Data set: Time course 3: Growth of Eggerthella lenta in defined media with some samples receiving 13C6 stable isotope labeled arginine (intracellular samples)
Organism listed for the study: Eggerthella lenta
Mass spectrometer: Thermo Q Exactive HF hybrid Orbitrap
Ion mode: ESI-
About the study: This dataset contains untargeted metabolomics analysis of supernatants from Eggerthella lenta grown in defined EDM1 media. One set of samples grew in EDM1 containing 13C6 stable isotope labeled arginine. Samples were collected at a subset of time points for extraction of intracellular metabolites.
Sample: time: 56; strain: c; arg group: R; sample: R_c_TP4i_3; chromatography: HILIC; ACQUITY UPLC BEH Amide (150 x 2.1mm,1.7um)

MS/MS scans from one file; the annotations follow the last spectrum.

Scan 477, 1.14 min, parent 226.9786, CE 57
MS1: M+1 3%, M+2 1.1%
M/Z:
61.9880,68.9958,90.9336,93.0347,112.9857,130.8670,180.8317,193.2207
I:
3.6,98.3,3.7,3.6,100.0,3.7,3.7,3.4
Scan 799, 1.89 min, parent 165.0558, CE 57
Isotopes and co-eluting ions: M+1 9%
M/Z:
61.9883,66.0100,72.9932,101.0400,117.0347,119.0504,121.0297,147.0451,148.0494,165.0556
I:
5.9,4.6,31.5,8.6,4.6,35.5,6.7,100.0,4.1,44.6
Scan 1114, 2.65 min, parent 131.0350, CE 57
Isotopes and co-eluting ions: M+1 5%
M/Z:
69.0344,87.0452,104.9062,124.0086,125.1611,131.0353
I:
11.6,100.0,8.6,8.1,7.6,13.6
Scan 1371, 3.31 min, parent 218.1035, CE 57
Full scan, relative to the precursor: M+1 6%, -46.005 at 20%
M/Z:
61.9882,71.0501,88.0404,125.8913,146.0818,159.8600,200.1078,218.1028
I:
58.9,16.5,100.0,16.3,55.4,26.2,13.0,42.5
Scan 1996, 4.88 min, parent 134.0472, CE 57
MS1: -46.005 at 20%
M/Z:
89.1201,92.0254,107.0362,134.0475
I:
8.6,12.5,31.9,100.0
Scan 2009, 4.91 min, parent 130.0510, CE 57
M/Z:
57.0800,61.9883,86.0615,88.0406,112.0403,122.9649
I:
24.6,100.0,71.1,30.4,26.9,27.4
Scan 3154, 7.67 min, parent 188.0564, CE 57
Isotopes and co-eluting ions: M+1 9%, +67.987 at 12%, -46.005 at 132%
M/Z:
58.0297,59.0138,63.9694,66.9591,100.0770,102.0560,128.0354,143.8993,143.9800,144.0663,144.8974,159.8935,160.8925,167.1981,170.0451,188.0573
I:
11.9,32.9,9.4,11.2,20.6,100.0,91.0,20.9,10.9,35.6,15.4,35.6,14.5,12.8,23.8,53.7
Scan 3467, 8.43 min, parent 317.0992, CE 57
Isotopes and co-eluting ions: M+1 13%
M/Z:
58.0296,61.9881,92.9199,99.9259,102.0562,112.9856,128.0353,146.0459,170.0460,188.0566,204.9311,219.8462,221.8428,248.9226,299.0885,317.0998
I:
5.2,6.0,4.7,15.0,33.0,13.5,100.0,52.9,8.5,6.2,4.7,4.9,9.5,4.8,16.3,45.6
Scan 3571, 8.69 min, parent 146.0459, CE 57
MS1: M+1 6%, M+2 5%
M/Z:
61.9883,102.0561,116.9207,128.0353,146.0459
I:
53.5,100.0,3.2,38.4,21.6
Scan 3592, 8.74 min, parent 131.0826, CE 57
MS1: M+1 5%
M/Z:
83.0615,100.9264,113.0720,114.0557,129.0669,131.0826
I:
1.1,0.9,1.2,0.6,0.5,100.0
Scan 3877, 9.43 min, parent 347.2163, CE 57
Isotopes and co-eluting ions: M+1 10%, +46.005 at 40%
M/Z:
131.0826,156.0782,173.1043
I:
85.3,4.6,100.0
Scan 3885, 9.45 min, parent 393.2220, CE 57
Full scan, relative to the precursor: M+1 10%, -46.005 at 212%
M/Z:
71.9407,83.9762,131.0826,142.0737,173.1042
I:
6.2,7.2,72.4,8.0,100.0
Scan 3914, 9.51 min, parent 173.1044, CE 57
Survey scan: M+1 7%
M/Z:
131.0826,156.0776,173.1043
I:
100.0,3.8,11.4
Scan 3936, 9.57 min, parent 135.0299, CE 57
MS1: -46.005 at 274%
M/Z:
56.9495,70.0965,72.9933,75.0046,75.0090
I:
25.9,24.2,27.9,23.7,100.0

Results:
477 (226.9786): Composition C4HF6O4-; not identified further.
Annotated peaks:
  m/z 112.9857 C2F3O2- (C2HF3O2 lost)
  m/z 68.9958 CF3- (C3HF3O4 lost)
799 (165.0558): Level 2: 3-phenyllactic acid | C9H10O3 | [M-H]- | O=C(O)C(O)Cc1ccccc1. Compound class: Phenylpropanoic acids.
Annotated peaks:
  m/z 165.0556 precursor
  m/z 147.0451 C9H7O2- (H2O lost)
  m/z 119.0504 C8H7O- (CH2O2 lost)
  m/z 117.0347 C8H5O- (CH4O2 lost)
  m/z 101.0400 C8H5- (CH2O2 + H2O lost)
  m/z 72.9932 C2HO3- (C7H8 lost)
1114 (131.0350): Likely formula C5H8O4 ([M-H]-, ion C5H7O4-).
Annotated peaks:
  m/z 131.0353 precursor
  m/z 87.0452 C4H7O2- (CO2 lost)
  m/z 69.0344 C4H5O- (CH2O3 lost)
Structure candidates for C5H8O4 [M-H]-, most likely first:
  2-hydroxy-2-methyl-3-oxobutanoic acid, CC(=O)C(C)(O)C(=O)O (30%)
  Glutaric acid, O=C(O)CCCC(=O)O (8%)
  Methylsuccinic acid, CC(CC(=O)O)C(=O)O (6%)
  none of these (56%)
1371 (218.1035): Composition C9H16NO5-; not identified further.
Annotated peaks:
  m/z 218.1028 precursor
  m/z 146.0818 C6H12NO3- (C3H4O2 lost)
  m/z 88.0404 C3H6NO2- (C6H10O3 lost)
  m/z 71.0501 C4H7O- (C5H9NO4 lost)
1996 (134.0472): Composition C5H4N5-; not identified further.
Annotated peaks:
  m/z 134.0475 precursor
  m/z 107.0362 C4H3N4- (HCN lost)
  m/z 92.0254 C4H2N3- (CH2N2 lost)
2009 (130.0510): Composition C5H8NO3-; not identified further.
Annotated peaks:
  m/z 112.0403 C5H6NO2- (H2O lost)
  m/z 88.0406 C3H6NO2- (C2H2O lost)
  m/z 86.0615 C4H8NO- (CO2 lost)
3154 (188.0564): Composition C7H10NO5-; not identified further. Likely class: Carboxylic acids and derivatives.
Annotated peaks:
  m/z 188.0573 precursor
  m/z 144.0663 C6H10NO3- (CO2 lost)
  m/z 128.0354 C5H6NO3- (C2H4O2 lost)
  m/z 102.0560 C4H8NO2- (C3H2O3 lost)
  m/z 100.0770 C5H10NO- (C2O4 lost)
  m/z 59.0138 C2H3O2- (C5H7NO3 lost)
  m/z 58.0297 C2H4NO- (C5H6O4 lost)
3467 (317.0992): Likely formula C12H18N2O8 ([M-H]-, ion C12H17N2O8-). Likely class: Carboxylic acids and derivatives.
Annotated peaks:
  m/z 317.0998 precursor
  m/z 299.0885 C12H15N2O7- (H2O lost)
  m/z 188.0566 C7H10NO5- (C5H7NO3 lost)
  m/z 170.0460 C7H8NO4- (C5H9NO4 lost)
  m/z 146.0459 C5H8NO4- (C7H9NO4 lost)
  m/z 128.0353 C5H6NO3- (C7H11NO5 lost)
  m/z 102.0562 C4H8NO2-
  m/z 58.0296 C2H4NO-
Structure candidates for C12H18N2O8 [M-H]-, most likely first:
  CC(=O)NC(CCC(=O)NC(CCC(=O)O)C(=O)O)C(=O)O (in silico) (14%)
  CC(=O)NC(CCC(=O)O)C(=O)NC(CCC(=O)O)C(=O)O (9%)
  none of these (77%)
3571 (146.0459): Composition C5H8NO4-; not identified further. Likely class: Carboxylic acids and derivatives.
Annotated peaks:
  m/z 146.0459 precursor
  m/z 128.0353 C5H6NO3- (H2O lost)
  m/z 102.0561 C4H8NO2- (CO2 lost)
3592 (131.0826): Composition C5H11N2O2-; not identified further. Likely class: Carboxylic acids and derivatives. May be an in-source fragment.
Annotated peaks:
  m/z 131.0826 precursor
  m/z 114.0557 C5H8NO2- (NH3 lost)
  m/z 113.0720 C5H9N2O- (H2O lost)
  m/z 83.0615 C4H7N2- (CH4O2 lost)
3877 (347.2163): Composition C12H27N8O4-; not identified further. Likely class: Carboxylic acids and derivatives.
Annotated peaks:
  m/z 173.1043 C6H13N4O2- (C6H14N4O2 lost)
  m/z 156.0782 C6H10N3O2- (C6H17N5O2 lost)
  m/z 131.0826 C5H11N2O2-
3885 (393.2220): Composition C13H29N8O6-; not identified further. This ion alone may not settle the call.
Annotated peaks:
  m/z 173.1042 C6H13N4O2-
  m/z 131.0826 C5H11N2O2-
3914 (173.1044): Composition C6H13N4O2-; not identified further. Likely class: Carboxylic acids and derivatives.
Annotated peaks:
  m/z 173.1043 precursor
  m/z 131.0826 C5H11N2O2- (CH2N2 lost)
3936 (135.0299): Composition C4H7O5-; not identified further.
Annotated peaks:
  m/z 75.0090 C2H3O3- (C2H4O2 lost)
  m/z 72.9933 C2HO3- (C2H6O2 lost)
